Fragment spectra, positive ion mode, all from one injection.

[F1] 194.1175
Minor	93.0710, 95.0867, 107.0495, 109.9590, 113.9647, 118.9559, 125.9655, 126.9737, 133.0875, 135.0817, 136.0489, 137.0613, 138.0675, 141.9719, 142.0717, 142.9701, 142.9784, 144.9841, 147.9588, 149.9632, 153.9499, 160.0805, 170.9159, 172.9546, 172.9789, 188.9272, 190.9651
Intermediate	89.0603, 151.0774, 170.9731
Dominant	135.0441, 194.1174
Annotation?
The ion is C11H16NO2+. Retention 1.1 min.
Peak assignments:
  m/z 194.1174 precursor
  m/z 135.0441 C8H7O2+ loss of C3H9N
  m/z 107.0495 C7H7O+ loss of C4H9NO

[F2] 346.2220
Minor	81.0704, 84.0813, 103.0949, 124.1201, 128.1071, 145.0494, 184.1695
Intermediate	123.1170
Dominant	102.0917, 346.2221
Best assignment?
Ion C17H32NO6+, likely [M+H]+ of C17H31NO6; structure open. Retention 1.1 min.
Structure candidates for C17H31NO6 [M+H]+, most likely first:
  CC1(C)CC(OC(=O)CCC(=O)OCCO)CC(C)(C)N1CCO (in silico), p=0.16
  CC1(C)CC(OCCOC(=O)CCC(=O)O)CC(C)(C)N1CCO (in silico), p=0.05
  something else, p=0.79
Peak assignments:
  m/z 346.2221 precursor
  m/z 145.0494 C6H9O4+
  m/z 123.1170 C9H15+
  m/z 102.0917 C5H12NO+
  m/z 81.0704 C6H9+

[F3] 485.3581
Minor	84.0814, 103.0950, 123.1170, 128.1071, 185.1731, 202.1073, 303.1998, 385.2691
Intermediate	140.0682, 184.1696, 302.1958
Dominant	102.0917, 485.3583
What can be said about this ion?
Ion C26H49N2O6+, likely [M+H]+ of C26H48N2O6; structure open. Retention 1.2 min.
Structure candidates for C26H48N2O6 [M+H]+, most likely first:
  CC1(C)CC(OC(=O)CCC(=O)OC2CC(C)(C)N(CCO)C(C)(C)C2)CC(C)(C)N1CCO, p=0.49
  CCON1C(C)(C)CC(OC(=O)CCC(=O)OC2CC(C)(C)N(OCC)C(C)(C)C2)CC1(C)C, p=0.05
  something else, p=0.46
Peak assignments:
  m/z 485.3583 precursor
  m/z 385.2691 C20H37N2O5+ loss of C6H12O
  m/z 302.1958 C15H28NO5+ loss of C11H21NO
  m/z 202.1073 C9H16NO4+
  m/z 184.1696 C11H22NO+
  m/z 128.1071 C7H14NO+
  m/z 123.1170 C9H15+
  m/z 102.0917 C5H12NO+
  m/z 84.0814 C5H10N+

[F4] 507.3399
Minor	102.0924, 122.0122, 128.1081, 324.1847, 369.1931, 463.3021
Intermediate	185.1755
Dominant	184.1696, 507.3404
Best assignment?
Ion C26H48N2NaO6+, likely [M+Na]+ of C26H48N2O6; structure open. Another ion of the same compound would help confirm this. Retention 1.2 min.
Peak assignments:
  m/z 507.3404 precursor
  m/z 184.1696 C11H22NO+

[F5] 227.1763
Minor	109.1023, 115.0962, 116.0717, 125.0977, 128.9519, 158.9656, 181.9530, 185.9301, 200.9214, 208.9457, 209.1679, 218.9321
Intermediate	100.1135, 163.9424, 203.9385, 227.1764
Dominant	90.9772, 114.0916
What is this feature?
The ion is C12H23N2O2+. Retention 1.2 min.
Peak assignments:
  m/z 227.1764 precursor
  m/z 114.0916 C6H12NO+ loss of C6H11NO

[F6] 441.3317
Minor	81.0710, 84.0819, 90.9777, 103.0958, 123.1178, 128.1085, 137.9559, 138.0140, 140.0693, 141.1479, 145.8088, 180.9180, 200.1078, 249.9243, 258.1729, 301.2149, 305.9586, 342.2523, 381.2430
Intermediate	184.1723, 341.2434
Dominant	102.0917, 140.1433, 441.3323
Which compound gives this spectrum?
Ion C24H45N2O5+, likely [M+H]+ of C24H44N2O5; structure open. Likely class: Piperidines. Retention 1.3 min.
Structure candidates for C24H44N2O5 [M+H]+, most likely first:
  CC1(C)CC(OC(=O)CCC(=O)OC2CC(C)(C)N(CCO)C(C)(C)C2)CC(C)(C)N1 (in silico), p=0.12
  something else, p=0.88
Peak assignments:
  m/z 441.3323 precursor
  m/z 341.2434 C18H33N2O4+ loss of C6H12O
  m/z 140.1433 C9H18N+
  m/z 123.1178 C9H15+
  m/z 102.0917 C5H12NO+
  m/z 84.0819 C5H10N+

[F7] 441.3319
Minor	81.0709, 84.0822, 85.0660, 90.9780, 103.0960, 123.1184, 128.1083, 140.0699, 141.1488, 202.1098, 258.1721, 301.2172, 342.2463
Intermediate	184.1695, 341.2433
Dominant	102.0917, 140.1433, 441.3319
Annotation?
Ion C24H45N2O5+, likely [M+H]+ of C24H44N2O5; structure open. Likely class: Piperidines. Retention 1.4 min.
Structure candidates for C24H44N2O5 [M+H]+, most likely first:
  CC1(C)CC(OC(=O)CCC(=O)OC2CC(C)(C)N(CCO)C(C)(C)C2)CC(C)(C)N1 (in silico), p=0.12
  something else, p=0.88
Peak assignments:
  m/z 441.3319 precursor
  m/z 341.2433 C18H33N2O4+ loss of C6H12O
  m/z 184.1695 C11H22NO+
  m/z 140.1433 C9H18N+
  m/z 102.0917 C5H12NO+

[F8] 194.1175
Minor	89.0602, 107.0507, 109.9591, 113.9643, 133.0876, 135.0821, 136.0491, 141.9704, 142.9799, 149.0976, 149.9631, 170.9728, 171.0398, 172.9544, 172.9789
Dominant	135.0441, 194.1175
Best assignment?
The ion is C11H16NO2+. Retention 1.4 min.
Peak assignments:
  m/z 194.1175 precursor
  m/z 135.0441 C8H7O2+ loss of C3H9N

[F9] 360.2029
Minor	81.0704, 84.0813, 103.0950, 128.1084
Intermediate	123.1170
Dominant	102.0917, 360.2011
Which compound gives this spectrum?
Ion C17H30NO7+, likely [M+H]+ of C17H29NO7; structure open. Retention 1.4 min.
Structure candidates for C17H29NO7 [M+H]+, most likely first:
  CC1(C)CC(OC(=O)CC(CC(=O)O)C(=O)O)CC(C)(C)N1CCO (in silico), p=0.13
  something else, p=0.87
Peak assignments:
  m/z 360.2011 precursor
  m/z 123.1170 C9H15+
  m/z 102.0917 C5H12NO+
  m/z 84.0813 C5H10N+
  m/z 81.0704 C6H9+

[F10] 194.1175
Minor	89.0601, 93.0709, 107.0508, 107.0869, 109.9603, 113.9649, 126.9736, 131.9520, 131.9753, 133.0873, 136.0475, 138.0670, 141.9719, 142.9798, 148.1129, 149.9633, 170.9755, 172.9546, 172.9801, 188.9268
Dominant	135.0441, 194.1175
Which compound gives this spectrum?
The ion is C11H16NO2+. Retention 1.5 min.
Peak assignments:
  m/z 194.1175 precursor
  m/z 135.0441 C8H7O2+ loss of C3H9N

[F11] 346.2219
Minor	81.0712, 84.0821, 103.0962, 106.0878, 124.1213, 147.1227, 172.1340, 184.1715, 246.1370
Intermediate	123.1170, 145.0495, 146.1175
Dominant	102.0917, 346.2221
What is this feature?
Ion C17H32NO6+, likely [M+H]+ of C17H31NO6; structure open. Retention 1.5 min.
Structure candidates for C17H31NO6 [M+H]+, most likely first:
  CC1(C)CC(O)CC(C)(C)N1CCOCCOC(=O)CCC(=O)O (in silico), p=0.15
  something else, p=0.85
Peak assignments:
  m/z 346.2221 precursor
  m/z 146.1175 C7H16NO2+
  m/z 145.0495 C6H9O4+
  m/z 123.1170 C9H15+
  m/z 102.0917 C5H12NO+

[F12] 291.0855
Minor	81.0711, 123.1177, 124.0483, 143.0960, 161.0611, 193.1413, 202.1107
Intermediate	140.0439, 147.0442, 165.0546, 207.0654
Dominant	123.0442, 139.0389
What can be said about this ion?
Putatively epicatechin (C15H14O6, [M+H]+): Oc1cc(O)c2c(c1)OC(c1ccc(O)c(O)c1)C(O)C2 Ambiguous: 3`,4,4`,5,7-Pentahydroxyflavan (Oc1cc(O)c2c(c1)OC(c1ccc(O)c(O)c1)CC2O) fits too. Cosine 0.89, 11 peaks. Retention 1.5 min.
Peak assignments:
  m/z 207.0654 C11H11O4+ loss of C4H4O2
  m/z 165.0546 C9H9O3+ loss of C6H6O3
  m/z 147.0442 C9H7O2+ loss of C6H8O4
  m/z 139.0389 C7H7O3+ loss of C8H8O3
  m/z 123.0442 C7H7O2+ loss of C8H8O4

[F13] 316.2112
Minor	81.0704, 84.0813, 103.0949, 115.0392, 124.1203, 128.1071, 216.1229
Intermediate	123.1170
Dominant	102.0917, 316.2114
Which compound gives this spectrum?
Ion C16H30NO5+, likely [M+H]+ of C16H29NO5; structure open. Likely class: Fatty Acyls. Retention 1.6 min.
Structure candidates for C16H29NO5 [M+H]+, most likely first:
  COC(=O)CCC(=O)OCCN1C(C)(C)CC(O)CC1(C)C, p=0.11
  CC1(C)CC(OC(=O)CCCC(=O)O)CC(C)(C)N1CCO (in silico), p=0.03
  COC(=O)CCC(=O)OC1CC(C)(C)N(CCO)C(C)(C)C1 (in silico), p=0.03
  something else, p=0.83
Peak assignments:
  m/z 316.2114 precursor
  m/z 123.1170 C9H15+ loss of C7H15NO5
  m/z 115.0392 C5H7O3+
  m/z 102.0917 C5H12NO+
  m/z 81.0704 C6H9+

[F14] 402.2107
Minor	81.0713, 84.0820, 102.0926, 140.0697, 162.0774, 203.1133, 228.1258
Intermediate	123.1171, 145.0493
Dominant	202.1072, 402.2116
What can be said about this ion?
Ion C19H32NO8+, likely [M+H]+ of C19H31NO8; structure open. Likely class: Carboxylic acids and derivatives. Retention 1.6 min.
Structure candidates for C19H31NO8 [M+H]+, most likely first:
  CC1(C)CC(OC(=O)CCC(=O)O)CC(C)(C)N1CCOC(=O)CCC(=O)O (in silico), p=0.22
  something else, p=0.78
Peak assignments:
  m/z 402.2116 precursor
  m/z 202.1072 C9H16NO4+
  m/z 145.0493 C6H9O4+
  m/z 123.1171 C9H15+

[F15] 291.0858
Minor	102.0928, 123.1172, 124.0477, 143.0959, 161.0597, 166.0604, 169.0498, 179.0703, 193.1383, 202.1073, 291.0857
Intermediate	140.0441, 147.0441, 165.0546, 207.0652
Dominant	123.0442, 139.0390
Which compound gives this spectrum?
Neutral formula C15H14O6 ([M+H]+); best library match epicatechin, SMILES Oc1cc(O)c2c(c1)OC(c1ccc(O)c(O)c1)C(O)C2. The spectrum does not separate it from 3`,4,4`,5,7-Pentahydroxyflavan (Oc1cc(O)c2c(c1)OC(c1ccc(O)c(O)c1)CC2O). Compound class: Phenylpropanoids and polyketides / Flavonoids. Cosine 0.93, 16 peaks. Retention 1.6 min.
Peak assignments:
  m/z 291.0857 precursor
  m/z 207.0652 C11H11O4+ loss of C4H4O2
  m/z 179.0703 C10H11O3+ loss of C5H4O3
  m/z 169.0498 C8H9O4+ loss of C7H6O2
  m/z 165.0546 C9H9O3+ loss of C6H6O3
  m/z 161.0597 C10H9O2+ loss of C5H6O4
  m/z 147.0441 C9H7O2+ loss of C6H8O4
  m/z 139.0390 C7H7O3+ loss of C8H8O3
  m/z 123.0442 C7H7O2+ loss of C8H8O4

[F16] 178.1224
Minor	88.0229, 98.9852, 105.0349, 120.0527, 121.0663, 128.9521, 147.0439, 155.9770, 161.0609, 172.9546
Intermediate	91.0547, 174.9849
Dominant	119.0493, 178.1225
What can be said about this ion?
The ion is C11H16NO+. Retention 1.6 min.
Peak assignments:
  m/z 178.1225 precursor
  m/z 119.0493 C8H7O+ loss of C3H9N
  m/z 91.0547 C7H7+ loss of C4H9NO

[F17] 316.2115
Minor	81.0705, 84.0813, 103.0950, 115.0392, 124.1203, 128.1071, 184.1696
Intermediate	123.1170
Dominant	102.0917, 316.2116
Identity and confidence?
Ion C16H30NO5+, likely [M+H]+ of C16H29NO5; structure open. Likely class: Fatty Acyls. Retention 1.6 min.
Structure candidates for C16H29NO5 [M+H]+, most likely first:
  COC(=O)CCC(=O)OCCN1C(C)(C)CC(O)CC1(C)C, p=0.11
  CC1(C)CC(OC(=O)CCCC(=O)O)CC(C)(C)N1CCO (in silico), p=0.03
  COC(=O)CCC(=O)OC1CC(C)(C)N(CCO)C(C)(C)C1 (in silico), p=0.03
  something else, p=0.83
Peak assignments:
  m/z 316.2116 precursor
  m/z 128.1071 C7H14NO+ loss of C9H16O4
  m/z 123.1170 C9H15+ loss of C7H15NO5
  m/z 115.0392 C5H7O3+
  m/z 102.0917 C5H12NO+
  m/z 81.0705 C6H9+

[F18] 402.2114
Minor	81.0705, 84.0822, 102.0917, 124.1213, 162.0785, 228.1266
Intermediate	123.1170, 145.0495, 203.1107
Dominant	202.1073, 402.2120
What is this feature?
Ion C19H32NO8+, likely [M+H]+ of C19H31NO8; structure open. Likely class: Carboxylic acids and derivatives. Retention 1.7 min.
Structure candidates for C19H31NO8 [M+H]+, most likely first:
  CC1(C)CC(OC(=O)CCC(=O)O)CC(C)(C)N1CCOC(=O)CCC(=O)O (in silico), p=0.22
  something else, p=0.78
Peak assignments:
  m/z 402.2120 precursor
  m/z 202.1073 C9H16NO4+
  m/z 145.0495 C6H9O4+
  m/z 123.1170 C9H15+
  m/z 102.0917 C5H12NO+
  m/z 81.0705 C6H9+

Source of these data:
Organism or sample type: Homo sapiens
Instrument: Q Exactive
Preparation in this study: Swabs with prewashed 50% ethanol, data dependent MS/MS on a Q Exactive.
Material: skin or object surface swab
Extract: 50% ethanol swab
Dataset: MS Group 4 Person 4.1 through 4.4
